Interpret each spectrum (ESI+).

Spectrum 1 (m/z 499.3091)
strong (>30%): 401.341 [C27H45O2+ (H2O4S lost)]
medium (5-30%): 135.117 [C10H15+] 147.117 [C11H15+] 149.133 [C11H17+] 161.133 [C12H17+] 175.149 [C13H19+] 184.073 201.163 [C15H21+] 203.180 [C15H23+] 215.180 [C16H23+] 243.212 [C18H27+] 257.227 [C19H29+] 402.344 496.365
Result: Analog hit: CARP toxin | CC(CCCC(CO)COS(=O)(=O)O)C1CCC2C3C(O)CC4CC(O)CCC4(C)C3CC(O)C12C | [M+H-2H2O]+ | delta +2.0157 | +H2. Ion formula C27H47O6S+. Treat the relationship as a lead only. RT = 6.0 min

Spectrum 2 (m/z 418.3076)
strong (>30%): 110.072 [C5H8N3+] 156.077 [C6H10N3O2+]
medium (5-30%): 111.074 157.079 418.308 [precursor]
weak (<5%): 372.303 [C23H38N3O+ (CH2O2 lost)]
Result: Ion C24H40N3O3+, likely [M+H]+ of C24H39N3O3; structure open. Class: Carboxylic acids and derivatives. RT = 5.8 min

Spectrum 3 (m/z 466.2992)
strong (>30%): 126.023 [C2H8NO3S+] 184.074 323.273 [C24H35+ (C2H9NO4S lost)] 341.285 [C24H37O+ (C2H7NO3S lost)] 466.299 [precursor]
medium (5-30%): 104.107 [C5H14NO+] 109.101 [C8H13+] 121.102 [C9H13+] 135.117 [C10H15+] 149.133 [C11H17+] 177.129 [C12H17O+] 208.065 [C7H14NO4S+] 213.164 [C16H21+] 342.289
Result: Formula only (level 4): ion C26H44NO4S+; adduct uncertain. RT = 6.1 min

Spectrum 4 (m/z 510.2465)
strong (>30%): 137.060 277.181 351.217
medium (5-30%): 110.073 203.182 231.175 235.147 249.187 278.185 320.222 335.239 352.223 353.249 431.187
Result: No annotation. RT = 4.7 min

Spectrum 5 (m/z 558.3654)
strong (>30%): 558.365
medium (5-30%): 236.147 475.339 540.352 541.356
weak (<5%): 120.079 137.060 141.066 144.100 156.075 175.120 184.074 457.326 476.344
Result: Unassigned. RT = 5.1 min

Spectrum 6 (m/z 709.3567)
strong (>30%): 263.140 [C14H19N2O3+]
medium (5-30%): 86.097 [C5H12N+] 120.081 166.086 [C9H12NO2+] 187.071 [C7H11N2O4+] 229.155 [C11H21N2O3+] 245.129 [C14H17N2O2+] 264.142 272.161 [C12H22N3O4+] 300.157 [C13H22N3O5+] 410.209 [C23H28N3O4+] 447.226
weak (<5%): 254.149 [C12H20N3O3+] 419.230
Result: Ion C36H49N6O9+, likely [M+H]+ of C36H48N6O9; structure open. RT = 4.6 min

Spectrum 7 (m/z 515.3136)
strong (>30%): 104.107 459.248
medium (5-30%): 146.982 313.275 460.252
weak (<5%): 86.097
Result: Not annotated. RT = 6.6 min

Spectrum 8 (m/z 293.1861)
strong (>30%): 120.081
medium (5-30%): 86.097 [C5H12N+] 110.071 121.084 146.117 [C7H16NO2+ (C9H9NO lost)]
weak (<5%): 102.038
Result: Ion C16H25N2O3+, likely [M+H]+ of C16H24N2O3; structure open. RT = 4.3 min.
Candidates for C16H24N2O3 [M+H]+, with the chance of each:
- COC(=O)C(CC(C)C)NC(=O)C(N)Cc1ccccc1 46%
- COC(=O)C(Cc1ccccc1)NC(=O)C(N)CC(C)C 7%
- CCC(C)C(NC(=O)C(N)Cc1ccccc1)C(=O)OC (in silico) 3%
- something else 44%

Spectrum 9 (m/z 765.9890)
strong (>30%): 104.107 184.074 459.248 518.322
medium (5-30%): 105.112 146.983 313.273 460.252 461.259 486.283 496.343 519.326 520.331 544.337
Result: No confident match or formula. RT = 6.6 min

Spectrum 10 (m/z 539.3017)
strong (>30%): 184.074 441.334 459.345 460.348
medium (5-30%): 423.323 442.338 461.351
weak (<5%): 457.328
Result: Not annotated. RT = 6.0 min

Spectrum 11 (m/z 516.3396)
strong (>30%): 86.097 [C5H12N+] 120.081 143.118 [C7H15N2O+] 171.113 [C8H15N2O2+] 187.145 [C9H19N2O2+] 215.140 [C10H19N2O3+] 233.149 [C10H21N2O4+]
medium (5-30%): 129.104 132.101 [C6H14NO2+] 136.076 [C8H10NO+] 159.091 [C10H11N2+] 284.198 [C14H26N3O3+] 328.226 [C21H30NO2+ (C3H16N4O5 lost)] 385.245 [C18H33N4O5+ (C6H13NO2 lost)]
Result: Ion C24H46N5O7+, likely [M+H]+ of C24H45N5O7; structure open. RT = 4.3 min

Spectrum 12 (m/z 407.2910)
strong (>30%): 130.050 [C5H8NO3+]
medium (5-30%): 84.045 [C4H6NO+] 129.066 [C5H9N2O2+] 131.051 147.077 [C5H11N2O3+]
weak (<5%): 93.070 [C7H9+] 135.115
Result: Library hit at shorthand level: FA 18:3 amide of glutamine | C23H38N2O4 | [M+H]+. The chain is known only by its carbons and double bonds. RT = 6.5 min

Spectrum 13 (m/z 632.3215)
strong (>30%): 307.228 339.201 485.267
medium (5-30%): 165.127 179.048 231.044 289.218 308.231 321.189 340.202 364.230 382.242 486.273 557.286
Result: No annotation. RT = 5.0 min

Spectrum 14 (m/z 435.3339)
strong (>30%): 158.093 [C6H12N3O2+] 175.120 [C6H15N4O2+] 435.334 [precursor]
medium (5-30%): 112.087 [C5H10N3+] 115.087 [C5H11N2O+] 116.071 [C5H10NO2+] 376.286 [C23H38NO3+ (CH5N3 lost)] 418.309 [C24H40N3O3+ (NH3 lost)]
weak (<5%): 93.070 [C7H9+] 121.102 [C9H13+] 130.098 [C5H12N3O+] 159.095 261.222 [C18H29O+ (C6H14N4O2 lost)] 377.288
Result: Ion C24H43N4O3+, likely [M+H]+ of C24H42N4O3; structure open. RT = 5.6 min

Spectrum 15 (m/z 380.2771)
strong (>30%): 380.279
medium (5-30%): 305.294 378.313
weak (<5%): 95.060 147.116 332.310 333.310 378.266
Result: Unknown. RT = 5.4 min

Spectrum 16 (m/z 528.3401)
strong (>30%): 173.128 [C8H17N2O2+] 201.123 [C9H17N2O3+] 229.155 [C11H21N2O3+]
medium (5-30%): 86.097 [C5H12N+] 110.072 [C5H8N3+] 120.081 129.102 136.076 [C8H10NO+] 159.092 [C10H11N2+] 162.093 183.150 [C10H19N2O+] 230.159
weak (<5%): 215.139 [C10H19N2O3+] 217.139
Result: Ion C25H46N5O7+, likely [M+H]+ of C25H45N5O7; structure open. RT = 4.2 min

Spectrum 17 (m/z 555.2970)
strong (>30%): 457.329 [C27H46NaO4+ (H2O4S lost)] 475.339 [C27H48NaO5+ (SO3 lost)] 476.343
medium (5-30%): 439.321 [C24H48NaO3S+ (C3O5 lost)] 458.332 477.347
weak (<5%): 184.073
Result: Ion C27H48NaO8S+, likely [M+Na]+ of C27H48O8S; structure open. Class: Steroids and steroid derivatives. RT = 5.5 min

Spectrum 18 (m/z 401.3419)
strong (>30%): 107.085 [C8H11+] 109.101 [C8H13+] 121.101 [C9H13+] 133.102 [C10H13+] 135.118 147.117 [C11H15+] 149.133 [C11H17+] 161.133 [C12H17+] 175.149 [C13H19+] 189.164 [C14H21+] 201.164 [C15H21+] 203.179 [C15H23+ (C12H22O2 lost)] 215.180 [C16H23+ (C11H22O2 lost)] 401.341 [precursor]
Result: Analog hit: 26-Hydroxycholesterol | CC(CO)CCCC(C)C1CCC2C3CC=C4CC(O)CCC4(C)C3CCC12C | [M+H-H2O]+ | delta +15.9949 | +O. That gives C27H45O2+. Probably an extra oxygen (hydroxylated or oxidized form); the site is not known. RT = 6.0 min

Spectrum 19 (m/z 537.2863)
strong (>30%): 457.330 [C27H46NaO4+ (SO3 lost)] 458.333
medium (5-30%): 104.107 184.074 [C9H12O4+•] 439.318 [C27H44NaO3+ (H2O4S lost)] 440.324
weak (<5%): 459.335
Result: Ion C27H46NaO7S+, likely [M+Na]+ of C27H46O7S; structure open. RT = 5.7 min

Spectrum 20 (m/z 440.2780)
strong (>30%): 184.073 [C5H15NO4P+]
medium (5-30%): 86.097 [C5H12N+] 104.107 [C5H14NO+] 125.001 [C2H6O4P+] 185.077 257.211 [C15H29O3+ (C5H14NO4P lost)] 438.270 440.275
Result: Fragments are those of a lysophosphatidylcholine. Mass fits LPC 12:0, C20H42NO7P, as [M+H]+. RT = 5.4 min

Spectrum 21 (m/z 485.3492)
strong (>30%): 485.349 [precursor]
medium (5-30%): 112.087 [C5H10N3+] 115.087 [C5H11N2O+] 116.071 [C5H10NO2+] 158.093 [C6H12N3O2+] 175.120 [C6H15N4O2+] 426.302 [C27H40NO3+ (CH5N3 lost)] 468.323 [C28H42N3O3+ (NH3 lost)]
weak (<5%): 105.070 [C8H9+] 114.103 [C5H12N3+] 130.097 [C5H12N3O+] 131.085 [C10H11+] 133.100 [C10H13+] 143.085 [C11H11+]
Result: FA 22:6 amide of arginine, C28H44N4O3, [M+H]+ (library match). RT = 5.9 min

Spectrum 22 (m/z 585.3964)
strong (>30%): 86.097 [C5H12N+] 199.181 [C11H23N2O+] 200.139 [C9H18N3O2+] 227.176 [C12H23N2O2+] 228.134 [C10H18N3O3+] 341.219 [C16H29N4O4+]
medium (5-30%): 120.081 183.113 [C9H15N2O2+] 200.184 228.180 229.129 [C9H17N4O3+] 342.217 [C17H30N2O5+•] 426.310 454.301 [C22H40N5O5+ (C6H13NO2 lost)]
Result: Ion C28H53N6O7+, likely [M+H]+ of C28H52N6O7; structure open. RT = 4.4 min

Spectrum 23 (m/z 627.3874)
strong (>30%): 229.155 [C11H21N2O3+] 272.176 [C16H22N3O+] 300.171 [C17H22N3O2+]
medium (5-30%): 120.081 130.065 [C9H8N+] 159.092 [C10H11N2+] 187.089 200.145 [C14H18N+] 230.159 255.148 273.180 301.174 328.223 [C16H30N3O4+] 399.237
Result: Ion C33H51N6O6+, likely [M+H]+ of C33H50N6O6; structure open. RT = 4.6 min

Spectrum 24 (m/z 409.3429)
strong (>30%): 84.081 [C5H10N+] 129.102 130.086 [C6H12NO2+] 147.113 [C6H15N2O2+] 409.342 [precursor]
medium (5-30%): 95.085 [C7H11+] 109.100 [C8H13+] 112.075 [C6H10NO+] 131.089 133.102 [C10H13+] 148.115
weak (<5%): 81.070 [C6H9+] 85.083 119.084
Result: FA 18:2 amide of lysine, C24H44N2O3, [M+H]+ (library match). RT = 5.8 min

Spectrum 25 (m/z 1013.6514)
strong (>30%): 459.248 518.321
medium (5-30%): 104.107 [C5H14NO+] 460.251 496.340 519.325 520.335 1013.654
weak (<5%): 184.073
Result: Ion formula C48H100N2NaO14P2+; adduct and structure open. Class: Glycerophospholipids. RT = 6.5 min

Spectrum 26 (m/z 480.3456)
strong (>30%): 104.107 [C5H14NO+] 184.074 [C5H15NO4P+] 480.345 [precursor]
medium (5-30%): 86.096 [C5H12N+] 105.110 125.000 [C2H6O4P+] 168.080 [C12H10N+] 337.276 [C21H37O3+ (C3H14NO3P lost)]
Result: Ion C24H51NO6P+, likely [M+H]+ of C24H50NO6P; structure open. Class: Glycerophospholipids. RT = 6.4 min

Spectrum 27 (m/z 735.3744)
strong (>30%): 213.087 297.127 360.156 509.204 [C18H33N6O9S+]
medium (5-30%): 86.097 [C5H12N+] 120.081 147.076 [C5H11N2O3+] 159.092 [C10H11N2+] 185.093 [C8H13N2O3+] 199.181 [C11H23N2O+] 229.118 [C10H17N2O4+] 229.155 [C11H21N2O3+] 294.145 [C14H20N3O4+] 510.210
Result: Ion C35H55N6O9S+, likely [M+H]+ of C35H54N6O9S; structure open. Class: Polypeptides. RT = 4.4 min.
Candidates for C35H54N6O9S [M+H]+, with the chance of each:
- CCC(C)C(NC(=O)C(N)CC(C)C)C(=O)N1CCCC1C(=O)NC(CC(=O)O)C(=O)NC(Cc1ccccc1)C(=O)NC(CCSC)C(=O)O (in silico) 7%
- CCC(C)C(N)C(=O)NC(C(=O)N1CCCC1C(=O)NC(CC(=O)O)C(=O)NC(Cc1ccccc1)C(=O)NC(CCSC)C(=O)O)C(C)CC (in silico) 5%
- something else 88%

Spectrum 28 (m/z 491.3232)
strong (>30%): 86.097 [C5H12N+] 120.081 159.092 [C10H11N2+] 185.166 [C10H21N2O+] 213.160 [C11H21N2O2+] 279.169
medium (5-30%): 110.071 [C5H8N3+] 129.102 130.067 166.087 [C9H12NO2+] 183.150 [C10H19N2O+] 186.168 199.180 [C11H23N2O+] 219.151
Result: Ion C26H43N4O5+, likely [M+H]+ of C26H42N4O5; structure open. RT = 4.5 min

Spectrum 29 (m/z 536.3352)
strong (>30%): 184.074 [C5H15NO4P+] 399.326
medium (5-30%): 104.107 [C5H14NO+] 185.077 400.330 417.337 418.339 518.324 [C26H49NO7P+ (H2O lost)] 520.240
weak (<5%): 213.164 [C16H21+] 227.181 [C17H23+] 401.334
Result: Ion C26H51NO8P+, likely [M+H]+ of C26H50NO8P; structure open. RT = 5.4 min

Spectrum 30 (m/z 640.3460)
strong (>30%): 188.092 [C8H14NO4+] 337.274 [C21H37O3+] 556.303 [C28H47NO8P+ (CH8O4 lost)]
medium (5-30%): 122.060 [C7H8NO+] 140.070 [C7H10NO2+] 152.072 206.103 [C8H16NO5+] 220.036 [C7H11NO5P+] 294.075 [C10H17NO7P+] 338.279 538.292 [C28H45NO7P+ (CH10O5 lost)] 539.299 557.303 586.308
Result: Ion C29H55NO12P+, likely [M+H]+ of C29H54NO12P; structure open. RT = 6.1 min.
Candidates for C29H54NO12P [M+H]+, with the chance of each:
- CCCCCC=CCC=CCCCCCCCC(=O)OCC(O)COP(=O)(O)OCCNCC1(O)OCC(O)C(O)C1O 44%
- CCCCCC=CCC=CCCCCCCCC(=O)OC(CO)COP(=O)(O)OCCNCC1(O)OCC(O)C(O)C1O 27%
- Hexosyl LPE 18:2, CCCCCC=CCC=CCCCCCCCC(=O)OC(CO)COP(=O)(O)OCCNC1OC(CO)C(O)C(O)C1O 6%
- something else 23%

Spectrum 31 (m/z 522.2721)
strong (>30%): 120.081 188.071 [C11H10NO2+]
medium (5-30%): 86.097 [C5H12N+] 121.083 132.081 [C9H10N+] 136.078 143.119 [C7H15N2O+] 159.093 [C10H11N2+] 171.112 [C8H15N2O2+] 205.097 [C11H13N2O2+] 233.165 [C14H21N2O+] 263.139 [C14H19N2O3+] 352.167 [C20H22N3O3+ (C8H14N2O2 lost)]
weak (<5%): 173.130
Result: Ion C28H36N5O5+, likely [M+H]+ of C28H35N5O5; structure open. RT = 4.5 min

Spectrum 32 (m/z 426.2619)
strong (>30%): 104.107 [C5H14NO+] 184.074 [C5H15NO4P+]
medium (5-30%): 86.099 124.999 129.101 237.109 243.194 426.258 [precursor]
Result: [M+H]+ of LPC 11:0, C19H40NO7P (rule-based lipid annotation). RT = 5.2 min

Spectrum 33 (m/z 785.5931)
strong (>30%): 357.280 [C24H37O2+]
medium (5-30%): 184.074 339.268 [C24H35O+] 358.283 483.251 542.322 [C32H46O7+•]
weak (<5%): 215.181 [C16H23+] 275.202 [C18H27O2+] 359.286
Result: Ion formula C48H81O8+; adduct and structure open. RT = 6.3 min

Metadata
Sample origin: Kyphosus
Acquired on: maXis
Preparation in this study: Digesta homogenized in 50% MeOH/H2O (1:20 w/v), extracted at 4 C, dried, reconstituted with sulfadimethoxine internal standard. Kinetex polar C18 column, water/acetonitrile with 0.1% formic acid, Bruker maXis HD qToF, ESI positive, DDA.
Study design: Untargeted LC-MS/MS of digesta from gut subsections of Kyphosus fish (stomach, midgut, hindgut, pyloric caeca) to describe how gut metabolomes change along the gastrointestinal tract. The design is observational, with five fish sampled at several gut positions, paired with 16S microbiota profiling.
Material: gut digesta
Method: polar C18, ESI positive, DDA, maXis HD
Extract: 50% MeOH/H2O
Gut section: midgut 1
Title: Fishgut Samples from Kona June 2019
Accession: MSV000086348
